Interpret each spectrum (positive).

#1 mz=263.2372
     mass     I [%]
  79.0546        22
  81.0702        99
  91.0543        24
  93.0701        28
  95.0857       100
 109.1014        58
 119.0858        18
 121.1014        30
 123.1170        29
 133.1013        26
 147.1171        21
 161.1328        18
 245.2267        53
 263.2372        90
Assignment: Ion formula C18H31O+; adduct and structure open. Likely class: Fatty Acyls. Retention time: 11.6 min.
Assigned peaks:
  79.0546 = C6H7+
  81.0702 = C6H9+
  91.0543 = C7H7+
  93.0701 = C7H9+
  95.0857 = C7H11+
  109.1014 = C8H13+
  119.0858 = C9H11+
  121.1014 = C9H13+
  123.1170 = C9H15+
  133.1013 = C10H13+
  147.1171 = C11H15+
  161.1328 = C12H17+
  245.2267 = C18H29+ (H2O lost)
  263.2372 = C18H31O+ precursor

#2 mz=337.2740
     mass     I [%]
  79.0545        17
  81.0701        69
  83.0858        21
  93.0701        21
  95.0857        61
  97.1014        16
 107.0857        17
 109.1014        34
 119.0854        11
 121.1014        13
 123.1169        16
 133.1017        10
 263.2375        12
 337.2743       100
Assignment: Ion formula C21H37O3+; adduct and structure open. Retention time: 11.6 min.
Assigned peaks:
  79.0545 = C6H7+
  81.0701 = C6H9+
  83.0858 = C6H11+
  93.0701 = C7H9+
  95.0857 = C7H11+
  97.1014 = C7H13+
  107.0857 = C8H11+
  109.1014 = C8H13+
  119.0854 = C9H11+
  121.1014 = C9H13+
  123.1169 = C9H15+
  133.1017 = C10H13+
  263.2375 = C18H31O+ (C3H6O2 lost)
  337.2743 = C21H37O3+ precursor

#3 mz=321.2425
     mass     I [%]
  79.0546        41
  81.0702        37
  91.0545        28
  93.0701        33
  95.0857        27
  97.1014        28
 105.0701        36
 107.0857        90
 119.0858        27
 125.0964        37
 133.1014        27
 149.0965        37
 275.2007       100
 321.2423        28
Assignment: Ion formula C20H33O3+; adduct and structure open. Retention time: 11.7 min.
Assigned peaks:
  79.0546 = C6H7+
  81.0702 = C6H9+
  91.0545 = C7H7+
  93.0701 = C7H9+
  95.0857 = C7H11+
  97.1014 = C7H13+
  105.0701 = C8H9+
  107.0857 = C8H11+
  119.0858 = C9H11+
  125.0964 = C8H13O+
  133.1014 = C10H13+
  149.0965 = C10H13O+
  275.2007 = C18H27O2+ (C2H6O lost)
  321.2423 = C20H33O3+ precursor

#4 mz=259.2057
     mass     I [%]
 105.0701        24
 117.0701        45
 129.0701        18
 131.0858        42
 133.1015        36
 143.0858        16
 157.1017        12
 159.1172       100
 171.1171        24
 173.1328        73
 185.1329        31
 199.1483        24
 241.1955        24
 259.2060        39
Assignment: Ion formula C18H27O+; adduct and structure open. Retention time: 11.7 min.
Assigned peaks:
  105.0701 = C8H9+
  117.0701 = C9H9+
  129.0701 = C10H9+
  131.0858 = C10H11+
  133.1015 = C10H13+
  143.0858 = C11H11+
  157.1017 = C12H13+
  159.1172 = C12H15+
  171.1171 = C13H15+ (C5H12O lost)
  173.1328 = C13H17+ (C5H10O lost)
  185.1329 = C14H17+ (C4H10O lost)
  199.1483 = C15H19+ (C3H8O lost)
  241.1955 = C18H25+ (H2O lost)
  259.2060 = C18H27O+ precursor

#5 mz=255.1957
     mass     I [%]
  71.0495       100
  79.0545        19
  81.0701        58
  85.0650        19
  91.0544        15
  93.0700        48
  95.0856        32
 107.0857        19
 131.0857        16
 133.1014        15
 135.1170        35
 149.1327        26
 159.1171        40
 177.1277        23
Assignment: Ion formula C15H27O3+; adduct and structure open. Retention time: 11.7 min.
Assigned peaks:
  71.0495 = C4H7O+
  79.0545 = C6H7+
  81.0701 = C6H9+
  85.0650 = C5H9O+
  91.0544 = C7H7+
  93.0700 = C7H9+
  95.0856 = C7H11+
  107.0857 = C8H11+
  131.0857 = C10H11+
  133.1014 = C10H13+
  135.1170 = C10H15+
  149.1327 = C11H17+
  159.1171 = C12H15+ (C3H12O3 lost)
  177.1277 = C12H17O+ (C3H10O2 lost)

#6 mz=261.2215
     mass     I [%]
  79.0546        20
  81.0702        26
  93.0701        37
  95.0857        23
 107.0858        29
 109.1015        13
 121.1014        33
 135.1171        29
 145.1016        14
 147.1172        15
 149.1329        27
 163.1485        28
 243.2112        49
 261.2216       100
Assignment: Ion formula C18H29O+; adduct and structure open. Likely class: Fatty Acyls. Retention time: 11.8 min.
Assigned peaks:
  79.0546 = C6H7+
  81.0702 = C6H9+
  93.0701 = C7H9+
  95.0857 = C7H11+
  107.0858 = C8H11+
  109.1015 = C8H13+
  121.1014 = C9H13+
  135.1171 = C10H15+
  145.1016 = C11H13+
  147.1172 = C11H15+
  149.1329 = C11H17+
  163.1485 = C12H19+ (C6H10O lost)
  243.2112 = C18H27+ (H2O lost)
  261.2216 = C18H29O+ precursor

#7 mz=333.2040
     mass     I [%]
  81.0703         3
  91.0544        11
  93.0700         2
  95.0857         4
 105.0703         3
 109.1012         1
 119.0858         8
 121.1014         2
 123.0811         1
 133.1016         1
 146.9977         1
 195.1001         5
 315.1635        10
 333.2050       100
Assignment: C18H30NaO4+; most likely C18H30O4 as [M+Na]+. No structure assigned. Retention time: 11.8 min.
Assigned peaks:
  81.0703 = C6H9+
  91.0544 = C7H7+
  93.0700 = C7H9+
  95.0857 = C7H11+
  105.0703 = C8H9+
  109.1012 = C8H13+
  119.0858 = C9H11+
  121.1014 = C9H13+
  123.0811 = C8H11O+
  133.1016 = C10H13+
  195.1001 = C9H16NaO3+
  333.2050 = C18H30NaO4+ precursor

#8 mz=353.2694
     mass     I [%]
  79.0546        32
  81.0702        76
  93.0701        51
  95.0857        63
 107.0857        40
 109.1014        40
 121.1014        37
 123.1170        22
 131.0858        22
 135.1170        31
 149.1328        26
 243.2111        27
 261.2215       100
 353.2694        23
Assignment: Ion formula C21H37O4+; adduct and structure open. Likely class: Fatty Acyls. Retention time: 11.9 min.
Assigned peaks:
  79.0546 = C6H7+
  81.0702 = C6H9+
  93.0701 = C7H9+
  95.0857 = C7H11+
  107.0857 = C8H11+
  109.1014 = C8H13+
  121.1014 = C9H13+
  123.1170 = C9H15+
  131.0858 = C10H11+
  135.1170 = C10H15+
  149.1328 = C11H17+
  243.2111 = C18H27+
  261.2215 = C18H29O+ (C3H8O3 lost)
  353.2694 = C21H37O4+ precursor

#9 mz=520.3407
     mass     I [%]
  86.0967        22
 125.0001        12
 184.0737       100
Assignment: Level 3: LPC 18:2 | C26H50NO7P | [M+H]+. Double-bond position and branching are not determined. Retention time: 12.0 min.
Assigned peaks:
  86.0967 = C5H12N+
  125.0001 = C2H6O4P+
  184.0737 = C5H15NO4P+

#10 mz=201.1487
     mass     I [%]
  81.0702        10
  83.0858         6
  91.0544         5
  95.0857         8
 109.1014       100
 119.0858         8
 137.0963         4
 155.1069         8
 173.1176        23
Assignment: Ion formula C11H21O3+; adduct and structure open. Likely class: Fatty Acyls. Retention time: 12.0 min.
Assigned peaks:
  81.0702 = C6H9+
  83.0858 = C6H11+
  91.0544 = C7H7+
  95.0857 = C7H11+
  109.1014 = C8H13+ (C3H8O3 lost)
  119.0858 = C9H11+ (C2H10O3 lost)
  137.0963 = C9H13O+ (C2H8O2 lost)
  155.1069 = C9H15O2+ (C2H6O lost)
  173.1176 = C9H17O3+ (C2H4 lost)

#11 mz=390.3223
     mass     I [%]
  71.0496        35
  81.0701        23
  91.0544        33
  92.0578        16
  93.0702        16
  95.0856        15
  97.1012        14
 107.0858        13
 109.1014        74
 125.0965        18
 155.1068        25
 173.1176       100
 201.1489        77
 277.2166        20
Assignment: C21H44NO5+; most likely C21H40O5 as [M+NH4]+. No structure assigned. Retention time: 12.0 min.
Assigned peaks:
  71.0496 = C4H7O+
  81.0701 = C6H9+
  91.0544 = C7H7+
  93.0702 = C7H9+
  95.0856 = C7H11+
  97.1012 = C7H13+
  107.0858 = C8H11+
  109.1014 = C8H13+
  125.0965 = C8H13O+
  155.1068 = C9H15O2+
  173.1176 = C9H17O3+
  201.1489 = C11H21O3+
  277.2166 = C18H29O2+

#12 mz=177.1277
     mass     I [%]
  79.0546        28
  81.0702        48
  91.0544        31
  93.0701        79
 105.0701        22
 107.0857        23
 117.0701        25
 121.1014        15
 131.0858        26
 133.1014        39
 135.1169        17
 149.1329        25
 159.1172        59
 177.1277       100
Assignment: Ion formula C12H17O+; adduct and structure open. Retention time: 12.0 min.
Assigned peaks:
  79.0546 = C6H7+ (C6H10O lost)
  81.0702 = C6H9+ (C6H8O lost)
  91.0544 = C7H7+ (C5H10O lost)
  93.0701 = C7H9+ (C5H8O lost)
  105.0701 = C8H9+ (C4H8O lost)
  107.0857 = C8H11+ (C4H6O lost)
  117.0701 = C9H9+ (C3H8O lost)
  121.1014 = C9H13+ (C3H4O lost)
  131.0858 = C10H11+ (C2H6O lost)
  133.1014 = C10H13+ (C2H4O lost)
  135.1169 = C10H15+ (C2H2O lost)
  149.1329 = C11H17+ (CO lost)
  159.1172 = C12H15+ (H2O lost)
  177.1277 = C12H17O+ precursor

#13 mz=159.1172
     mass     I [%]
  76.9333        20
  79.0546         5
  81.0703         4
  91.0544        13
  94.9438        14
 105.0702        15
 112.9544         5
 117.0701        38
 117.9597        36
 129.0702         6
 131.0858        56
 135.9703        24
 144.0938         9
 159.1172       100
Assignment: Ion formula C12H15+; adduct and structure open. Retention time: 12.0 min.
Assigned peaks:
  79.0546 = C6H7+ (C6H8 lost)
  81.0703 = C6H9+ (C6H6 lost)
  91.0544 = C7H7+ (C5H8 lost)
  105.0702 = C8H9+ (C4H6 lost)
  117.0701 = C9H9+ (C3H6 lost)
  129.0702 = C10H9+ (C2H6 lost)
  131.0858 = C10H11+ (C2H4 lost)
  144.0938 = C11H12+•
  159.1172 = C12H15+ precursor

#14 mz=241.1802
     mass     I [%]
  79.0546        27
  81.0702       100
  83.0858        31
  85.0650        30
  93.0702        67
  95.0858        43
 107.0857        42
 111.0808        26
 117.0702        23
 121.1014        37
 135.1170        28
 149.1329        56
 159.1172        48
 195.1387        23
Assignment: Ion formula C14H25O3+; adduct and structure open. Retention time: 12.1 min.
Assigned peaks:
  79.0546 = C6H7+
  81.0702 = C6H9+
  83.0858 = C6H11+
  85.0650 = C5H9O+
  93.0702 = C7H9+
  95.0858 = C7H11+
  107.0857 = C8H11+
  111.0808 = C7H11O+
  117.0702 = C9H9+
  121.1014 = C9H13+
  135.1170 = C10H15+
  149.1329 = C11H17+ (C3H8O3 lost)
  159.1172 = C12H15+ (C2H10O3 lost)
  195.1387 = C12H19O2+ (C2H6O lost)

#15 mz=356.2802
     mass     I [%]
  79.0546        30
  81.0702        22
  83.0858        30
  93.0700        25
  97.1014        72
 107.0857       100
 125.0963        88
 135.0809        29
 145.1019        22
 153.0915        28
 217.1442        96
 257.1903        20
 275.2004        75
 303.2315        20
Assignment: Ion formula C20H38NO4+; adduct and structure open. Retention time: 12.1 min.
Assigned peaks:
  79.0546 = C6H7+
  81.0702 = C6H9+
  83.0858 = C6H11+
  93.0700 = C7H9+
  97.1014 = C7H13+
  107.0857 = C8H11+
  125.0963 = C8H13O+
  135.0809 = C9H11O+
  145.1019 = C11H13+
  153.0915 = C9H13O2+
  217.1442 = C11H21O4+
  257.1903 = C18H25O+ (C2H13NO3 lost)
  275.2004 = C18H27O2+ (C2H11NO2 lost)
  303.2315 = C20H31O2+ (2 H2O + NH3 lost)

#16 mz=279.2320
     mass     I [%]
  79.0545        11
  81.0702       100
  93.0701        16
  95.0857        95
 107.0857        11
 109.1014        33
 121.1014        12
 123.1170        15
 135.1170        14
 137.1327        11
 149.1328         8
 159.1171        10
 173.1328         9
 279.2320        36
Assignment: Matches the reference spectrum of FA 18:3: C18H30O2, ion [M+H]+. Double-bond position and branching are not determined. Belongs to fatty acid. Retention time: 12.2 min.
Assigned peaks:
  79.0545 = C6H7+
  81.0702 = C6H9+
  93.0701 = C7H9+
  95.0857 = C7H11+
  107.0857 = C8H11+
  109.1014 = C8H13+
  121.1014 = C9H13+
  123.1170 = C9H15+
  135.1170 = C10H15+
  137.1327 = C10H17+
  149.1328 = C11H17+
  279.2320 = C18H31O2+ precursor

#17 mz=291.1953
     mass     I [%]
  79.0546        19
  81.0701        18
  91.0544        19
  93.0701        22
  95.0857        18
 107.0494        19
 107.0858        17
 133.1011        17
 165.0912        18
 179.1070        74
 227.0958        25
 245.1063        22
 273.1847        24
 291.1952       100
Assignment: Ion formula C18H27O3+; adduct and structure open. Retention time: 12.2 min.
Assigned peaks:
  79.0546 = C6H7+
  81.0701 = C6H9+
  91.0544 = C7H7+
  93.0701 = C7H9+
  95.0857 = C7H11+
  107.0494 = C7H7O+
  107.0858 = C8H11+
  133.1011 = C10H13+
  165.0912 = C10H13O2+
  179.1070 = C11H15O2+
  273.1847 = C18H25O2+ (H2O lost)
  291.1952 = C18H27O3+ precursor

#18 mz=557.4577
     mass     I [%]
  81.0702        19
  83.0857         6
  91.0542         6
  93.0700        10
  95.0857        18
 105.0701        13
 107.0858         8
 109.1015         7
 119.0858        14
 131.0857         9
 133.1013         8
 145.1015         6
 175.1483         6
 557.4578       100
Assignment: Tentative composition C36H61O4+. Retention time: 12.2 min.
Assigned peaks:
  81.0702 = C6H9+
  83.0857 = C6H11+
  91.0542 = C7H7+
  93.0700 = C7H9+
  95.0857 = C7H11+
  105.0701 = C8H9+
  107.0858 = C8H11+
  109.1015 = C8H13+
  119.0858 = C9H11+
  131.0857 = C10H11+
  133.1013 = C10H13+
  145.1015 = C11H13+
  175.1483 = C13H19+
  557.4578 = C36H61O4+ precursor

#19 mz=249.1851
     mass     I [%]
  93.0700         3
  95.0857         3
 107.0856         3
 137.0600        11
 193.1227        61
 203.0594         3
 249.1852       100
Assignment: Ion formula C16H25O2+; adduct and structure open. Retention time: 12.3 min.
Assigned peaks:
  93.0700 = C7H9+
  95.0857 = C7H11+
  107.0856 = C8H11+
  137.0600 = C8H9O2+
  193.1227 = C12H17O2+ (C4H8 lost)
  249.1852 = C16H25O2+ precursor

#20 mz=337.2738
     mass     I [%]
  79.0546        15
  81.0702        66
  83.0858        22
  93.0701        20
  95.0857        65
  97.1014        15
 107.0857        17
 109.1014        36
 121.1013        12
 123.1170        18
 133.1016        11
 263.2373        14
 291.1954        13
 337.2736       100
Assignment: Ion formula C21H37O3+; adduct and structure open. Retention time: 12.3 min.
Assigned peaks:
  79.0546 = C6H7+
  81.0702 = C6H9+
  83.0858 = C6H11+
  93.0701 = C7H9+
  95.0857 = C7H11+
  97.1014 = C7H13+
  107.0857 = C8H11+
  109.1014 = C8H13+
  121.1013 = C9H13+
  123.1170 = C9H15+
  133.1016 = C10H13+
  263.2373 = C18H31O+ (C3H6O2 lost)
  337.2736 = C21H37O3+ precursor

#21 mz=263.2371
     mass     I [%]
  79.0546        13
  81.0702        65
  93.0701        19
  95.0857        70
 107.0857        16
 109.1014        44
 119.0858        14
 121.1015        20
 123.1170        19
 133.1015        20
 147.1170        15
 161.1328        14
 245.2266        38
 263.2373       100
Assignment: Ion formula C18H31O+; adduct and structure open. Likely class: Fatty Acyls. Retention time: 12.4 min.
Assigned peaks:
  79.0546 = C6H7+
  81.0702 = C6H9+
  93.0701 = C7H9+
  95.0857 = C7H11+
  107.0857 = C8H11+
  109.1014 = C8H13+
  119.0858 = C9H11+
  121.1015 = C9H13+
  123.1170 = C9H15+
  133.1015 = C10H13+
  147.1170 = C11H15+
  161.1328 = C12H17+
  245.2266 = C18H29+ (H2O lost)
  263.2373 = C18H31O+ precursor

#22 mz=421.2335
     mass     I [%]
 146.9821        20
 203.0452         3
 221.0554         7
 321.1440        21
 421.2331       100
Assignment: C18H39NaO7P+; most likely C18H39O7P as [M+Na]+. No structure assigned. Likely class: Organic phosphoric acids and derivatives. Retention time: 12.4 min.
Assigned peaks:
  146.9821 = C2H5NaO4P+
  203.0452 = C6H13NaO4P+
  221.0554 = C6H15NaO5P+
  321.1440 = C12H27NaO6P+
  421.2331 = C18H39NaO7P+ precursor
Chance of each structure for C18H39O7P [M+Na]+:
  Tri(butoxyethyl)phosphate, CCCCOCCOP(=O)(OCCOCCCC)OCCOCCCC (0.17)
  other (0.83)

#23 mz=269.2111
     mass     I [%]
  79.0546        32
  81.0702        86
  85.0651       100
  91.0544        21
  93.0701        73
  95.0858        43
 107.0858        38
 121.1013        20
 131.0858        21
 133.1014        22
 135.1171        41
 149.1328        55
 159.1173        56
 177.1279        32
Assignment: Tentative composition C16H29O3+. Retention time: 12.4 min.
Assigned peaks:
  79.0546 = C6H7+
  81.0702 = C6H9+
  85.0651 = C5H9O+
  91.0544 = C7H7+
  93.0701 = C7H9+
  95.0858 = C7H11+
  107.0858 = C8H11+
  121.1013 = C9H13+
  131.0858 = C10H11+
  133.1014 = C10H13+
  135.1171 = C10H15+
  149.1328 = C11H17+

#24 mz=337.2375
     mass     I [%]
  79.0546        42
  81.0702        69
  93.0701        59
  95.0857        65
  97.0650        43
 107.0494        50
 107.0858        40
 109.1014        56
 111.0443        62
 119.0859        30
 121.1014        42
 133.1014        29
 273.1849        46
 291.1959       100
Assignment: Ion formula C20H33O4+; adduct and structure open. Retention time: 12.5 min.
Assigned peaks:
  79.0546 = C6H7+
  81.0702 = C6H9+
  93.0701 = C7H9+
  95.0857 = C7H11+
  97.0650 = C6H9O+
  107.0494 = C7H7O+
  107.0858 = C8H11+
  109.1014 = C8H13+
  111.0443 = C6H7O2+
  119.0859 = C9H11+
  121.1014 = C9H13+
  133.1014 = C10H13+
  273.1849 = C18H25O2+ (C2H8O2 lost)
  291.1959 = C18H27O3+ (C2H6O lost)

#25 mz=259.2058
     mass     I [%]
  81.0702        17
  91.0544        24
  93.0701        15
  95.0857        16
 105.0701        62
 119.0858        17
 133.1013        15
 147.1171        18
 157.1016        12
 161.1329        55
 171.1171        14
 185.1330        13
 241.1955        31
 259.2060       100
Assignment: Ion formula C18H27O+; adduct and structure open. Likely class: Fatty Acyls. Retention time: 12.6 min.
Assigned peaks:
  81.0702 = C6H9+
  91.0544 = C7H7+
  93.0701 = C7H9+
  95.0857 = C7H11+
  105.0701 = C8H9+
  119.0858 = C9H11+
  133.1013 = C10H13+
  147.1171 = C11H15+
  157.1016 = C12H13+
  161.1329 = C12H17+ (C6H10O lost)
  171.1171 = C13H15+ (C5H12O lost)
  185.1330 = C14H17+ (C4H10O lost)
  241.1955 = C18H25+ (H2O lost)
  259.2060 = C18H27O+ precursor

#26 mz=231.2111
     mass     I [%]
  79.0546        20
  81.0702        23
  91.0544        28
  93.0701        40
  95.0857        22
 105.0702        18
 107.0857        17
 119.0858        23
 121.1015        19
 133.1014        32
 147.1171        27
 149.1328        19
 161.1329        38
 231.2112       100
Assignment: Ion formula C17H27+; adduct and structure open. Retention time: 12.6 min.
Assigned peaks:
  79.0546 = C6H7+
  81.0702 = C6H9+
  91.0544 = C7H7+
  93.0701 = C7H9+
  95.0857 = C7H11+
  105.0702 = C8H9+
  107.0857 = C8H11+
  119.0858 = C9H11+
  121.1015 = C9H13+
  133.1014 = C10H13+ (C7H14 lost)
  147.1171 = C11H15+ (C6H12 lost)
  149.1328 = C11H17+ (C6H10 lost)
  161.1329 = C12H17+ (C5H10 lost)
  231.2112 = C17H27+ precursor

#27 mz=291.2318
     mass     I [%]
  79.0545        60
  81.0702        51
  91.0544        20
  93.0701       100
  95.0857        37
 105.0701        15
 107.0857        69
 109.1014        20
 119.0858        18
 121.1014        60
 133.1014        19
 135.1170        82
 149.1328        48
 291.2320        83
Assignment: Ion formula C19H31O2+; adduct and structure open. Retention time: 12.8 min.
Assigned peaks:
  79.0545 = C6H7+
  81.0702 = C6H9+
  91.0544 = C7H7+
  93.0701 = C7H9+
  95.0857 = C7H11+
  105.0701 = C8H9+
  107.0857 = C8H11+
  109.1014 = C8H13+
  119.0858 = C9H11+
  121.1014 = C9H13+
  133.1014 = C10H13+
  135.1170 = C10H15+
  149.1328 = C11H17+
  291.2320 = C19H31O2+ precursor

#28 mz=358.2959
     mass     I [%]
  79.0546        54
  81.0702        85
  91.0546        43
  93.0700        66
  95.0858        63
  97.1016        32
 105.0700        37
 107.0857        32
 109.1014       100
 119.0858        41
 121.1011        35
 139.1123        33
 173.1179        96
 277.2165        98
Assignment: Tentative composition C20H40NO4+. Retention time: 12.8 min.
Assigned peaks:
  79.0546 = C6H7+
  81.0702 = C6H9+
  91.0546 = C7H7+
  93.0700 = C7H9+
  95.0858 = C7H11+
  97.1016 = C7H13+
  105.0700 = C8H9+
  107.0857 = C8H11+
  109.1014 = C8H13+
  119.0858 = C9H11+
  121.1011 = C9H13+
  139.1123 = C9H15O+
  173.1179 = C9H17O3+
  277.2165 = C18H29O2+ (C2H11NO2 lost)

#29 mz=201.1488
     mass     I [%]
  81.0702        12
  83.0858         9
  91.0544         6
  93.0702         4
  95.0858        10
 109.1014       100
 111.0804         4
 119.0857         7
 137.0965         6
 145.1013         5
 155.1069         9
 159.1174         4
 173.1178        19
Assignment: C11H21O3+; most likely C11H20O3 as [M+H]+. No structure assigned. Retention time: 12.8 min.
Assigned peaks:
  81.0702 = C6H9+
  83.0858 = C6H11+
  91.0544 = C7H7+
  93.0702 = C7H9+
  95.0858 = C7H11+
  109.1014 = C8H13+ (C3H8O3 lost)
  111.0804 = C7H11O+ (C4H10O2 lost)
  119.0857 = C9H11+ (C2H10O3 lost)
  137.0965 = C9H13O+ (C2H8O2 lost)
  155.1069 = C9H15O2+ (C2H6O lost)
  173.1178 = C9H17O3+ (C2H4 lost)
Chance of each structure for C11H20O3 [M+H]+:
  Ethyl 9-oxononanoate, CCOC(=O)CCCCCCCC=O (0.25)
  other (0.75)

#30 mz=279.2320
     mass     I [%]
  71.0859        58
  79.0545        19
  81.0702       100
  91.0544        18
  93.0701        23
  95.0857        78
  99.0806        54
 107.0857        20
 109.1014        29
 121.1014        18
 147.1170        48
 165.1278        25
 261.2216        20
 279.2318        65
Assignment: Ion formula C18H31O2+; adduct and structure open. Likely class: Fatty Acyls. Retention time: 12.9 min.
Assigned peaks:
  71.0859 = C5H11+
  79.0545 = C6H7+
  81.0702 = C6H9+
  91.0544 = C7H7+
  93.0701 = C7H9+
  95.0857 = C7H11+
  99.0806 = C6H11O+
  107.0857 = C8H11+
  109.1014 = C8H13+
  121.1014 = C9H13+
  147.1170 = C11H15+
  165.1278 = C11H17O+
  261.2216 = C18H29O+ (H2O lost)
  279.2318 = C18H31O2+ precursor

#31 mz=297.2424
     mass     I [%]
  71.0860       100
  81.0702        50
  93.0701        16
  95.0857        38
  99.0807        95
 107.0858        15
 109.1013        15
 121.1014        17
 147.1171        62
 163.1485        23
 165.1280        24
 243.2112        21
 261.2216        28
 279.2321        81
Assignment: Ion formula C18H33O3+; adduct and structure open. Retention time: 12.9 min.
Assigned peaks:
  71.0860 = C5H11+
  81.0702 = C6H9+
  93.0701 = C7H9+
  95.0857 = C7H11+
  99.0807 = C6H11O+
  107.0858 = C8H11+
  109.1013 = C8H13+
  121.1014 = C9H13+
  147.1171 = C11H15+
  163.1485 = C12H19+
  165.1280 = C11H17O+
  243.2112 = C18H27+ (3 H2O lost)
  261.2216 = C18H29O+ (2 H2O lost)
  279.2321 = C18H31O2+ (H2O lost)

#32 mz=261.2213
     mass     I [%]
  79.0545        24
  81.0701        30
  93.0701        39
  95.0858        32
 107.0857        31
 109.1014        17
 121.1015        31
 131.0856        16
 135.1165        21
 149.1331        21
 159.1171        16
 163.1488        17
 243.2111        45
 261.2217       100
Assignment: Ion formula C18H29O+; adduct and structure open. Retention time: 13.0 min.
Assigned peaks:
  79.0545 = C6H7+
  81.0701 = C6H9+
  93.0701 = C7H9+
  95.0858 = C7H11+
  107.0857 = C8H11+
  109.1014 = C8H13+
  121.1015 = C9H13+
  131.0856 = C10H11+
  135.1165 = C10H15+
  149.1331 = C11H17+
  159.1171 = C12H15+
  163.1488 = C12H19+ (C6H10O lost)
  243.2111 = C18H27+ (H2O lost)
  261.2217 = C18H29O+ precursor

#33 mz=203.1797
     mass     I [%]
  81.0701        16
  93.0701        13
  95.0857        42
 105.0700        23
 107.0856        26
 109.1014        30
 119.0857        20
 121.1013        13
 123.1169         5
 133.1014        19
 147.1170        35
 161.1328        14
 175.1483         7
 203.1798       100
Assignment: Ion formula C15H23+; adduct and structure open. Retention time: 13.0 min.
Assigned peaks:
  81.0701 = C6H9+
  93.0701 = C7H9+
  95.0857 = C7H11+
  105.0700 = C8H9+ (C7H14 lost)
  107.0856 = C8H11+ (C7H12 lost)
  109.1014 = C8H13+ (C7H10 lost)
  119.0857 = C9H11+ (C6H12 lost)
  121.1013 = C9H13+ (C6H10 lost)
  123.1169 = C9H15+ (C6H8 lost)
  133.1014 = C10H13+ (C5H10 lost)
  147.1170 = C11H15+ (C4H8 lost)
  161.1328 = C12H17+ (C3H6 lost)
  175.1483 = C13H19+ (C2H4 lost)
  203.1798 = C15H23+ precursor

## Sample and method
Acquired on: Q Exactive
Run type: pooled QC
Method: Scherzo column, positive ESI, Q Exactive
Dataset: Tomato Endophyte Positive Mode
